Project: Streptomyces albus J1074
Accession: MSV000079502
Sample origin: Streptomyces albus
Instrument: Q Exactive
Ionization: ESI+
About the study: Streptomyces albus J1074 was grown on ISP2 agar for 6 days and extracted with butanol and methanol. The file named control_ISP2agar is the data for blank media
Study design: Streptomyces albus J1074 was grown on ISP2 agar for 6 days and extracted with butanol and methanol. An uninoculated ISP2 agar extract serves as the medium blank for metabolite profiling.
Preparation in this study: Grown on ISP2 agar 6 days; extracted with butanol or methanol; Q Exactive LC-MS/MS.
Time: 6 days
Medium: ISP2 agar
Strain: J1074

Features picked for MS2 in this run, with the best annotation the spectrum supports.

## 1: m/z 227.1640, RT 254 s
[(191.1429 100%) [C13H19O+ loss of 2 H2O]; (209.1535 69%) [C13H21O2+ loss of H2O]; (149.1324 64%) [C11H17+ loss of C2H6O3]; (119.0857 58%) [C9H11+]; (173.1324 53%) [C13H17+ loss of 3 H2O]; (107.0858 42%) [C8H11+]; (137.0960 27%) [C9H13O+ loss of C4H10O2]; (167.1429 26%) [C11H19O+ loss of C2H4O2]; (95.0859 25%) [C7H11+]; (97.0652 24%) [C6H9O+]; (163.1480 18%) [C12H19+ loss of CH2O2 + H2O]; (93.0703 16%) [C7H9+]; (109.0650 15%) [C7H9O+]; (147.1166 15%) [C11H15+ loss of C2H8O3]; (133.1011 15%) [C10H13+ loss of C3H10O3]; (111.0807 14%) [C7H11O+]; (81.0704 13%) [C6H9+]; (135.0805 11%); (121.1014 10%) [C9H13+]; (109.1014 9%) [C8H13+]; (131.0855 8%) [C10H11+ loss of C3H12O3]; (85.0652 7%) [C5H9O+]; (83.0861 7%) [C6H11+]; (91.0546 5%) [C7H7+]; (123.0802 5%) [C8H11O+]; (145.1013 5%) [C11H13+ loss of C2H10O3]; (117.0699 5%) [C9H9+]; (149.0960 5%) [C10H13O+ loss of C3H10O2]]
C13H23O3+; most likely C13H22O3 as [M+H]+. No structure assigned.

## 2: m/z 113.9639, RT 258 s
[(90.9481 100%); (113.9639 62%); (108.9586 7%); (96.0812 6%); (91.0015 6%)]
Not annotated.

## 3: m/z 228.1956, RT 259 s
[(95.0859 100%) [C7H11+]; (175.1479 69%) [C13H19+ loss of 2 H2O + NH3]; (109.1014 63%) [C8H13+]; (83.0860 35%) [C6H11+]; (81.0704 30%) [C6H9+]; (97.1016 28%) [C7H13+]; (133.1010 25%) [C10H13+ loss of C3H13NO2]; (147.1165 17%) [C11H15+ loss of C2H11NO2]; (193.1591 17%) [C13H21O+ loss of H2O + NH3]; (119.0856 16%) [C9H11+]; (93.0703 12%) [C7H9+]; (137.0961 12%); (151.1480 12%) [C11H19+ loss of C2H7NO2]; (149.1325 11%) [C11H17+ loss of C2H9NO2]; (107.0857 10%) [C8H11+]; (192.1462 10%); (97.0653 9%) [C6H9O+]; (111.0807 9%) [C7H11O+]; (91.0547 8%) [C7H7+]; (123.1168 8%) [C9H15+]; (174.1361 7%); (211.1697 7%) [C13H23O2+ loss of NH3]; (210.0904 7%); (135.1169 4%) [C10H15+ loss of C3H11NO2]; (105.0704 4%) [C8H9+]; (123.0803 4%) [C8H11O+]; (150.1356 4%); (210.1578 4%)]
Ion formula C13H26NO2+; adduct and structure open.

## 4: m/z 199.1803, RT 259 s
[(199.1805 100%) [precursor]; (100.0761 92%) [C5H10NO+ loss of C6H13N]; (111.1170 68%) [C8H15+ loss of C3H8N2O]; (83.0860 47%) [C6H11+]; (163.1480 19%); (97.1018 12%) [C7H13+]; (95.0859 11%) [C7H11+]; (158.1538 10%) [C9H20NO+ loss of C2H3N]; (125.0969 8%) [C8H13O+ loss of C3H10N2]; (135.1166 7%) [C10H15+ loss of CH8N2O]; (107.0860 7%) [C8H11+ loss of C3H12N2O]; (81.0704 7%) [C6H9+]; (83.0616 6%); (105.0339 5%); (108.0688 5%); (129.8465 4%); (85.0881 4%); (84.9605 4%)]
Ion formula C11H23N2O+; adduct and structure open. Another ion of the same compound would help confirm this.

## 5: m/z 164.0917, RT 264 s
[(84.0450 100%) [C4H6NO+ loss of C2H8O3]; (146.0812 64%) [C6H12NO3+ loss of H2O]; (140.9820 35%); (113.9640 22%); (128.0709 18%) [C6H10NO2+ loss of 2 H2O]; (139.9821 8%); (88.0400 6%) [C3H6NO2+ loss of C3H8O2]; (81.9456 6%); (87.0446 5%) [C4H7O2+ loss of C2H7NO2]; (117.9662 5%); (102.0554 5%) [C4H8NO2+ loss of C2H6O2]; (131.9745 4%); (98.0607 4%) [C5H8NO+ loss of CH6O3]; (116.9666 4%); (85.0290 3%); (86.0607 3%); (164.0917 3%) [precursor]]
C6H14NO4+; most likely C6H13NO4 as [M+H]+. No structure assigned.
Candidates for C6H13NO4 [M+H]+, with the chance of each: Mycosamine, CC(O)C(O)C(N)C(O)C=O: 0.15 | 2-Fucosamine, CC(O)C(O)C(O)C(N)C=O: 0.13 | Fucosamine, CC1OC(O)C(N)C(O)C1O: 0.08 | other: 0.64

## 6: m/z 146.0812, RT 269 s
[(84.0449 100%) [C4H6NO+ loss of C2H6O2]; (146.0811 19%) [precursor]; (87.0446 17%) [C4H7O2+ loss of C2H5NO]; (88.0398 9%) [C3H6NO2+ loss of C3H6O]; (98.0604 8%) [C5H8NO+ loss of CH4O2]; (85.0289 6%) [C4H5O2+ loss of C2H7NO]; (86.0606 6%) [C4H8NO+ loss of C2H4O2]; (128.0708 6%) [C6H10NO2+ loss of H2O]; (121.9662 5%); (122.9698 4%); (102.0555 4%); (118.9676 3%); (111.0442 3%); (83.0497 3%)]
Ion formula C6H12NO3+; adduct and structure open.

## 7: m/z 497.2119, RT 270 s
[(164.0341 100%) [C8H6NO3+]; (127.0754 54%) [C7H11O2+]; (237.0868 35%) [C11H13N2O4+]; (113.0600 30%) [C6H9O2+]; (136.0393 27%) [C7H6NO2+]; (102.0556 14%) [C4H8NO2+]; (265.0817 12%) [C12H13N2O5+]; (182.0449 10%) [C8H8NO4+]; (209.0916 7%) [C10H13N2O3+]; (120.0655 6%) [C4H10NO3+]; (219.0764 4%) [C11H11N2O3+]; (283.0916 4%); (154.0495 2%)]
C23H33N2O10+; most likely C23H32N2O10 as [M+H]+. No structure assigned. Class: Benzene and substituted derivatives.

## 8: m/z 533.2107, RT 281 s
[(186.0161 100%) [C8H5NNaO3+]; (142.0474 53%) [C4H9NNaO3+]; (305.0741 50%) [C12H14N2NaO6+]; (370.1835 40%) [C16H29NNaO7+]; (251.1251 21%); (127.0754 19%) [C7H11O2+]; (277.0788 11%) [C10H15NO8+•]; (533.2087 6%) [precursor]; (287.0642 5%) [C12H12N2NaO5+]; (326.1568 5%); (149.0571 3%); (204.0268 3%); (120.0446 3%)]
C24H34N2NaO10+; most likely C24H34N2O10 as [M+Na]+. No structure assigned. Class: Benzene and substituted derivatives.
Candidates for C24H34N2O10 [M+Na]+, with the chance of each: CCC(C)C(=O)OC(C(C)OC(=O)C(NC(=O)c1cccc(NC=O)c1O)C(C)O)C(CC)C(=O)O (in silico): 0.09 | Antimycin B1, CC(C)CCC(=O)OC(C(C)OC(=O)C(NC(=O)c1cccc(NC=O)c1O)C(C)O)C(C)C(=O)O: 0.09 | other: 0.82

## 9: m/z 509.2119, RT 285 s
[(237.0868 100%) [C11H13N2O4+]; (265.0817 28%) [C12H13N2O5+]; (164.0341 24%) [C8H6NO3+]; (136.0392 11%) [C7H6NO2+]; (127.0755 4%) [C7H11O2+]; (209.0924 3%); (191.0817 3%); (182.0448 3%); (247.0718 2%)]
Ion formula C24H33N2O10+; adduct and structure open.

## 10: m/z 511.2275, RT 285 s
[(164.0340 100%) [C8H6NO3+]; (127.0754 82%) [C7H11O2+]; (237.0867 42%) [C11H13N2O4+]; (136.0392 29%) [C7H6NO2+]; (265.0815 16%) [C12H13N2O5+]; (102.0552 14%); (182.0447 10%) [C8H8NO4+]; (209.0916 10%) [C10H13N2O3+]; (120.0658 7%); (219.0761 5%) [C11H11N2O3+]; (238.0900 4%); (154.0493 4%) [C7H8NO3+]; (283.0906 4%); (81.0704 3%) [C6H9+]; (109.0650 2%) [C7H9O+]; (239.0918 2%)]
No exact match. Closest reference: 2-ethyl-4-[(Z)-2-[(3-formamido-2-hydroxybenzoyl)amino]but-2-enoyl]oxy-3-(2-methylbutanoyloxy)pentanoic acid, CCC(=NC(=O)c1cccc(NC=O)c1O)C(=O)OC(C)C(OC(=O)C(C)CC)C(CC)C(=O)O ([M+H]+ 493.2181), shifted by +18.0106 (+H2O). That gives C24H35N2O10+. The formula is firmer than the structure.

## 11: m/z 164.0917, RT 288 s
[(84.0449 100%) [C4H6NO+ loss of C2H8O3]; (146.0811 84%) [C6H12NO3+ loss of H2O]; (128.0707 22%) [C6H10NO2+ loss of 2 H2O]; (113.9639 16%); (140.9820 10%); (102.0554 7%) [C4H8NO2+ loss of C2H6O2]; (88.0398 6%) [C3H6NO2+ loss of C3H8O2]; (98.0604 5%) [C5H8NO+ loss of CH6O3]; (87.0443 5%) [C4H7O2+ loss of C2H7NO2]; (86.0605 5%) [C4H8NO+ loss of C2H6O3]; (85.0290 4%) [C4H5O2+ loss of C2H9NO2]; (131.9739 4%); (164.0922 4%) [precursor]; (139.9822 3%); (83.0496 3%)]
C6H14NO4+; most likely C6H13NO4 as [M+H]+. No structure assigned.
Candidates for C6H13NO4 [M+H]+, with the chance of each: Mycosamine, CC(O)C(O)C(N)C(O)C=O: 0.15 | 2-Fucosamine, CC(O)C(O)C(O)C(N)C=O: 0.13 | Fucosamine, CC1OC(O)C(N)C(O)C1O: 0.08 | other: 0.64

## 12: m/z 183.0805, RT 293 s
[(105.0338 100%) [C7H5O+ benzoyl]; (183.0804 27%) [precursor]; (113.9639 11%); (141.9586 4%); (131.9741 2%); (159.9690 2%)]
Best structure, with high confidence: Benzophenone, O=C(c1ccccc1)c1ccccc1 (C13H10O, [M+H]+).
Candidates for C13H10O [M+H]+, with the chance of each: Benzophenone, O=C(c1ccccc1)c1ccccc1: 0.95 | other: 0.05

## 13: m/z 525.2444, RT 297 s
[(164.0341 100%) [C8H6NO3+]; (127.0755 80%) [C7H11O2+]; (237.0867 39%) [C11H13N2O4+]; (136.0393 31%) [C7H6NO2+]; (265.0818 16%) [C12H13N2O5+]; (102.0554 15%) [C4H8NO2+]; (182.0450 11%) [C8H8NO4+]; (209.0921 9%) [C10H13N2O3+]; (120.0657 8%) [C4H10NO3+]; (283.0928 4%) [C12H15N2O6+]; (219.0761 4%) [C11H11N2O3+]; (141.0911 4%) [C8H13O2+]; (109.0653 4%)]
Ion formula C25H37N2O10+; adduct and structure open.

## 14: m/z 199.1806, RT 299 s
[(199.1804 100%) [precursor]; (111.1171 70%) [C8H15+ loss of C3H8N2O]; (100.0762 69%) [C5H10NO+ loss of C6H13N]; (81.0704 23%) [C6H9+]; (83.0860 18%) [C6H11+]; (109.1016 8%) [C8H13+ loss of C3H10N2O]; (97.1015 8%) [C7H13+]; (121.1009 7%) [C9H13+ loss of C2H10N2O]; (163.1484 5%); (142.8383 5%); (167.8997 5%)]
Tentative composition C11H23N2O+. Another ion of the same compound would help confirm this.

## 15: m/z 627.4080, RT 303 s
[(257.1241 100%); (258.1080 54%) [C10H16N3O5+]; (242.2475 49%) [C15H32NO+]; (241.0816 47%) [C10H13N2O5+]; (240.0977 32%) [C10H14N3O4+]; (84.0449 31%) [C4H6NO+]; (83.0609 25%) [C4H7N2+]; (101.0713 22%) [C4H9N2O+]; (130.0500 19%) [C5H8NO3+]; (129.0659 14%) [C5H9N2O2+]; (223.0710 14%) [C10H11N2O4+]; (147.0764 12%) [C5H11N2O3+]; (353.2793 11%); (275.1351 7%) [C10H19N4O5+]; (213.0867 5%) [C9H13N2O4+]; (195.0770 3%); (239.1147 3%); (352.1156 3%); (212.1028 2%)]
C30H55N6O8+; most likely C30H54N6O8 as [M+H]+. No structure assigned.

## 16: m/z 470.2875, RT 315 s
[(329.2684 100%) [C19H37O4+]; (155.0105 33%) [C3H8O5P+]; (83.0862 12%) [C6H11+]; (97.1017 11%) [C7H13+]; (111.1171 4%) [C8H15+]; (98.9844 3%); (173.0193 3%); (465.0912 3%); (158.1357 2%)]
Ion formula C21H45NO8P+; adduct and structure open.

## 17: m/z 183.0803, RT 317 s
[(105.0338 100%) [C7H5O+ benzoyl]; (113.9639 28%); (183.0804 28%) [precursor]; (141.9584 10%); (131.9742 6%); (159.9690 5%); (155.9743 4%); (90.9482 2%); (177.9564 2%)]
Best structure, with high confidence: Benzophenone, O=C(c1ccccc1)c1ccccc1 (C13H10O, [M+H]+).
Candidates for C13H10O [M+H]+, with the chance of each: Benzophenone, O=C(c1ccccc1)c1ccccc1: 0.93 | other: 0.07

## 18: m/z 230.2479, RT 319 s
[(230.2478 100%) [precursor]; (85.1017 44%) [C6H13+]; (92.0499 3%); (183.0519 2%); (96.0891 2%); (141.1134 2%); (204.1735 2%); (208.9522 2%)]
Ion formula C14H32NO+; adduct and structure open.

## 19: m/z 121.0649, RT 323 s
[(121.0650 100%) [precursor]; (93.0704 52%) [C7H9+ loss of CO]; (103.0546 31%) [C8H7+ loss of H2O]; (91.0548 29%) [C7H7+ loss of CH2O]; (95.0496 7%) [C6H7O+ loss of C2H2]]
Ion formula C8H9O+; adduct and structure open.

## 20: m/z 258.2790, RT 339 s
[(258.2789 100%) [precursor]; (85.1017 36%) [C6H13+]; (218.1900 12%); (140.0681 4%); (149.0445 3%); (167.0554 3%); (106.0376 2%); (157.0153 2%); (162.9492 2%); (213.7959 2%)]
Ion formula C16H36NO+; adduct and structure open.
